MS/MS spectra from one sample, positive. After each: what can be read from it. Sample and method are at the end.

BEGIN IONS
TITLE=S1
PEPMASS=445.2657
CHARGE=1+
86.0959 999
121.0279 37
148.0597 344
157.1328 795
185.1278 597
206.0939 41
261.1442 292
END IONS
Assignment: Likely formula C20H36N4O7 ([M+H]+, ion C20H37N4O7+). Eluted at 7.6 min.
Assigned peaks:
  86.0959 C5H12N+
  148.0597 C5H10NO4+
  157.1328 C8H17N2O+
  185.1278 C9H17N2O2+
  261.1442 C11H21N2O5+

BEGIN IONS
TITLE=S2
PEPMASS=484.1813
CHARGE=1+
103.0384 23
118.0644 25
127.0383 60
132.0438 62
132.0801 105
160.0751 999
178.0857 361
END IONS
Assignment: Ion formula C22H30NO11+; adduct and structure open. Eluted at 8.6 min.
Assigned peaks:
  127.0383 C6H7O3+
  132.0438 C8H6NO+
  132.0801 C9H10N+
  160.0751 C10H10NO+
  178.0857 C10H12NO2+

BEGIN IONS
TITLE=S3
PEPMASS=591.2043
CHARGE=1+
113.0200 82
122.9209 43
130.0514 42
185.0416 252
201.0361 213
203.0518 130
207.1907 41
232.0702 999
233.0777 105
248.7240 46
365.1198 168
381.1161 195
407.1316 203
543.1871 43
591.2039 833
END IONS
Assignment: Likely formula C27H36O13 ([M+Na]+, ion C27H36NaO13+). Eluted at 8.9 min.
Chance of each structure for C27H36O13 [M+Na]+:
  Citrusin B, COc1cc(C(O)C(CO)Oc2c(OC)cc(C=CCO)cc2OC)ccc1OC1OC(CO)C(O)C(O)C1O 6%
  COc1cc(C(O)C(COC2OC(CO)C(O)C(O)C2O)Oc2c(OC)cc(C=CCO)cc2OC)ccc1O 5%
  Guaiacylglycerol beta-sinapyl ether 7-O-glucoside, COc1cc(C(OC2OC(CO)C(O)C(O)C2O)C(CO)Oc2c(OC)cc(C=CCO)cc2OC)ccc1O 5%
  none of these 84%
Assigned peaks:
  113.0200 C3H6NaO3+
  185.0416 C6H10NaO5+
  201.0361 C6H10NaO6+
  203.0518 C6H12NaO6+
  232.0702 C11H13NaO4+•
  233.0777 C11H14NaO4+
  365.1198 C16H22NaO8+
  381.1161 C18H21O9+
  407.1316 C20H23O9+
  591.2039 precursor

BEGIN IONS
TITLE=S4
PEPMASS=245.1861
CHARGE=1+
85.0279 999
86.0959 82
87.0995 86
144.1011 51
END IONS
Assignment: Likely formula C12H24N2O3 ([M+H]+, ion C12H25N2O3+). Eluted at 7.3 min.
Assigned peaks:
  85.0279 C4H5O2+
  86.0959 C5H12N+
  144.1011 C7H14NO2+

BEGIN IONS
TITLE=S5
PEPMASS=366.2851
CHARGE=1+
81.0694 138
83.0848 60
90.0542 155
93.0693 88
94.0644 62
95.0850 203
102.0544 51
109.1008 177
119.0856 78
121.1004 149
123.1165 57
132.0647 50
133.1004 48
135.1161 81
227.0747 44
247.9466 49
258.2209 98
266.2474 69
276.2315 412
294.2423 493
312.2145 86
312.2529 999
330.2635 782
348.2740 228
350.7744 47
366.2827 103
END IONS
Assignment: Likely formula C18H39NO6 ([M+H]+, ion C18H40NO6+). Eluted at 8.7 min.
Assigned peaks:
  81.0694 C6H9+
  83.0848 C6H11+
  90.0542 C3H8NO2+
  93.0693 C7H9+
  94.0644 C6H8N+
  95.0850 C7H11+
  102.0544 C4H8NO2+
  109.1008 C8H13+
  119.0856 C9H11+
  121.1004 C9H13+
  123.1165 C9H15+
  132.0647 C5H10NO3+
  133.1004 C10H13+
  135.1161 C10H15+
  266.2474 C17H32NO+
  276.2315 C18H30NO+ (H10O5 lost)
  294.2423 C18H32NO2+ (H8O4 lost)
  312.2529 C18H34NO3+ (3 H2O lost)
  366.2827 precursor

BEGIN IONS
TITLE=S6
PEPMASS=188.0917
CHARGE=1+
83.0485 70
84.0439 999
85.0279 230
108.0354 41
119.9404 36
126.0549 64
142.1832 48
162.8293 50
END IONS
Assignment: Ion formula C8H14NO4+; adduct and structure open. Eluted at 8.2 min.
Chance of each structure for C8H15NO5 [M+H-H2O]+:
  2-(Acetylamino)-2,6-Dideoxy-Alpha-Galactopyranose, CC(=O)NC1C(O)OC(C)C(O)C1O 44%
  N-(3,4,5-trihydroxy-6-methyloxan-2-yl)acetamide, CC(=O)NC1OC(C)C(O)C(O)C1O 5%
  none of these 51%
Assigned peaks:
  83.0485 C5H7O+
  84.0439 C4H6NO+
  85.0279 C4H5O2+
  126.0549 C6H8NO2+ (C2H6O2 lost)

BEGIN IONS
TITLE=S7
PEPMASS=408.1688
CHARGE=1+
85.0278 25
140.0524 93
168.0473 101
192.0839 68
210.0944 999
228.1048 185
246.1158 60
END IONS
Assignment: Likely formula C17H29NO8S ([M+H]+, ion C17H30NO8S+). Eluted at 8.4 min.
Assigned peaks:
  140.0524 C7H10NS+
  168.0473 C8H10NOS+
  192.0839 C11H14NS+
  210.0944 C11H16NOS+
  228.1048 C11H18NO2S+

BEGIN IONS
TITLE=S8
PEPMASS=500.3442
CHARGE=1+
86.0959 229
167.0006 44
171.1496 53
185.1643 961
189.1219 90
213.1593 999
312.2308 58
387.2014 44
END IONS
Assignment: Likely formula C24H45N5O6 ([M+H]+, ion C24H46N5O6+). Eluted at 8.8 min.
Chance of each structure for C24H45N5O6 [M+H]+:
  CC(C)CC(N)C(=O)NC(C(=O)NC(C(=O)NC(CC(C)C)C(=O)NCC(=O)O)C(C)C)C(C)C (in silico) 6%
  CCC(C)C(NC(=O)C(N)C(C)C)C(=O)NC(C(=O)NC(C(=O)NCC(=O)O)C(C)CC)C(C)C 4%
  none of these 90%
Assigned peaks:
  86.0959 C5H12N+
  185.1643 C10H21N2O+
  189.1219 C8H17N2O3+
  213.1593 C11H21N2O2+
  312.2308 C21H30NO+

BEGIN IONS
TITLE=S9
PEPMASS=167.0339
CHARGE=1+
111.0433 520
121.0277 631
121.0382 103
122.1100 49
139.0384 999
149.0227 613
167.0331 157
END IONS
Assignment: Ion formula C8H7O4+; adduct and structure open. Eluted at 7.6 min.
Assigned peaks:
  111.0433 C6H7O2+ (C2O2 lost)
  121.0277 C7H5O2+ (CH2O2 lost)
  139.0384 C7H7O3+ (CO lost)
  149.0227 C8H5O3+ (H2O lost)
  167.0331 precursor

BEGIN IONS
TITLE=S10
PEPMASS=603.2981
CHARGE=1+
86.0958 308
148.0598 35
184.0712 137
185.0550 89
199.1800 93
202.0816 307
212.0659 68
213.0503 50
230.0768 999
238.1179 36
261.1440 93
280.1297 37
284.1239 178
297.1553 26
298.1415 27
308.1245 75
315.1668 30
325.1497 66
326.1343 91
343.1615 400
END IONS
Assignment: Likely formula C25H42N6O11 ([M+H]+, ion C25H43N6O11+). Class: Carboxylic acids and derivatives. Eluted at 7.2 min.
Assigned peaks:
  86.0958 C5H12N+
  184.0712 C7H10N3O3+
  185.0550 C7H9N2O4+
  199.1800 C11H23N2O+
  202.0816 C7H12N3O4+
  212.0659 C8H10N3O4+
  230.0768 C8H12N3O5+
  284.1239 C14H20O6+•
  325.1497 C14H21N4O5+
  343.1615 C16H25NO7+•

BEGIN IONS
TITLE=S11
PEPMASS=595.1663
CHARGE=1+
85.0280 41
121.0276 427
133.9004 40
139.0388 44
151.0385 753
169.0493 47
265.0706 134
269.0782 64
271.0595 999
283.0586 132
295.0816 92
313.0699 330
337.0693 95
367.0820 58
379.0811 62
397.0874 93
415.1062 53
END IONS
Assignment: Ion formula C27H31O15+; adduct and structure open. Eluted at 8.9 min.
Assigned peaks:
  85.0280 C4H5O2+
  121.0276 C7H5O2+
  139.0388 C7H7O3+
  151.0385 C8H7O3+
  169.0493 C8H9O4+
  271.0595 C15H11O5+
  283.0586 C16H11O5+
  313.0699 C17H13O6+
  337.0693 C19H13O6+
  415.1062 C14H23O14+

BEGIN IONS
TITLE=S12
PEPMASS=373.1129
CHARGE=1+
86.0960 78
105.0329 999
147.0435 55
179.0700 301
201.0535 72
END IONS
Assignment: Ion formula C16H21O10+; adduct and structure open. Eluted at 8.7 min.
Assigned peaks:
  105.0329 C7H5O+
  147.0435 C9H7O2+
  179.0700 C10H11O3+
  201.0535 C12H9O3+

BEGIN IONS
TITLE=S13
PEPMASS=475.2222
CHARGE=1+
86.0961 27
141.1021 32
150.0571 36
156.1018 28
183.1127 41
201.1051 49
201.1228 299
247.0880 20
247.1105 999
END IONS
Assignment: Ion formula C20H35N4O7S+; adduct and structure open. Class: Polypeptides. Eluted at 8.6 min.
Assigned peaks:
  183.1127 C9H15N2O2+
  201.1051 C9H17N2OS+
  201.1228 C9H17N2O3+

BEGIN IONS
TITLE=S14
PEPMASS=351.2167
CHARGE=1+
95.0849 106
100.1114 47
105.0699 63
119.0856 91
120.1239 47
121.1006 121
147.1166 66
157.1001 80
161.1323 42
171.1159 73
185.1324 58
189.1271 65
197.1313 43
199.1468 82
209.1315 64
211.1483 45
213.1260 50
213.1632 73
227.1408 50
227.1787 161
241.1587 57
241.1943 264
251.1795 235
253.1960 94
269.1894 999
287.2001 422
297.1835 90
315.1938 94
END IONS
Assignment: Ion formula C20H31O5+; adduct and structure open. Eluted at 7.8 min.
Assigned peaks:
  95.0849 C7H11+
  105.0699 C8H9+
  119.0856 C9H11+
  121.1006 C9H13+
  147.1166 C11H15+
  157.1001 C12H13+
  161.1323 C12H17+
  171.1159 C13H15+
  185.1324 C14H17+
  189.1271 C13H17O+
  199.1468 C15H19+
  213.1632 C16H21+
  227.1787 C17H23+
  241.1943 C18H25+
  269.1894 C19H25O+ (CH6O4 lost)
  287.2001 C19H27O2+ (CH2O2 + H2O lost)
  297.1835 C20H25O2+ (3 H2O lost)
  315.1938 C20H27O3+ (2 H2O lost)

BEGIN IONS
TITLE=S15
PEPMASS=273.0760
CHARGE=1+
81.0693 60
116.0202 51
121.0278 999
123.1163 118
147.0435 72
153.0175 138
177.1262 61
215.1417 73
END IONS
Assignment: Likely formula C15H12O5 ([M+H]+, ion C15H13O5+). Eluted at 8.6 min.
Assigned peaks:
  121.0278 C7H5O2+
  147.0435 C9H7O2+
  153.0175 C7H5O4+

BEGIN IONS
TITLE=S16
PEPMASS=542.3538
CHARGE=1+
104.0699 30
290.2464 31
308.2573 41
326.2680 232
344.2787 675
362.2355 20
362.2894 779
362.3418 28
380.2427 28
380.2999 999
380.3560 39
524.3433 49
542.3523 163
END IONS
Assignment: Likely formula C25H51NO11 ([M+H]+, ion C25H52NO11+). Eluted at 8.0 min.
Assigned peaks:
  344.2787 C19H38NO4+
  362.2894 C19H40NO5+
  380.2999 C19H42NO6+
  542.3523 precursor

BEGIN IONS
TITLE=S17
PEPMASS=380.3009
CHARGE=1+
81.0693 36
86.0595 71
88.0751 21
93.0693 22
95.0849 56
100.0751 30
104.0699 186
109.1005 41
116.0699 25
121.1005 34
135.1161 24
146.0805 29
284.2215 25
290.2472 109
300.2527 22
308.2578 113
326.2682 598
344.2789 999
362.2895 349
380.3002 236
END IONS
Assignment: Likely formula C19H41NO6 ([M+H]+, ion C19H42NO6+). Eluted at 8.7 min.
Assigned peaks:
  86.0595 C4H8NO+
  95.0849 C7H11+
  104.0699 C4H10NO2+
  109.1005 C8H13+
  290.2472 C19H32NO+ (H10O5 lost)
  308.2578 C19H34NO2+ (H8O4 lost)
  326.2682 C19H36NO3+ (3 H2O lost)
  344.2789 C19H38NO4+ (2 H2O lost)
  362.2895 C19H40NO5+ (H2O lost)
  380.3002 precursor

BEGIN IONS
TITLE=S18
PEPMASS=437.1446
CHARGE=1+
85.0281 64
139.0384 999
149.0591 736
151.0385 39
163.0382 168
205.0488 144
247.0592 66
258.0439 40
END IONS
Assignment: Ion formula C21H25O10+; adduct and structure open. Eluted at 8.4 min.
Assigned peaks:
  85.0281 C4H5O2+
  139.0384 C7H7O3+
  149.0591 C9H9O2+
  163.0382 C9H7O3+
  205.0488 C11H9O4+
  247.0592 C13H11O5+

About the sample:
Species: Sorghum bicolor
Instrument: Orbitrap Fusion
Strain: accession PI56
Material: root
Method: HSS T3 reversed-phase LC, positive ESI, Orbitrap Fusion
Study: Sorghum Root Metabolomics
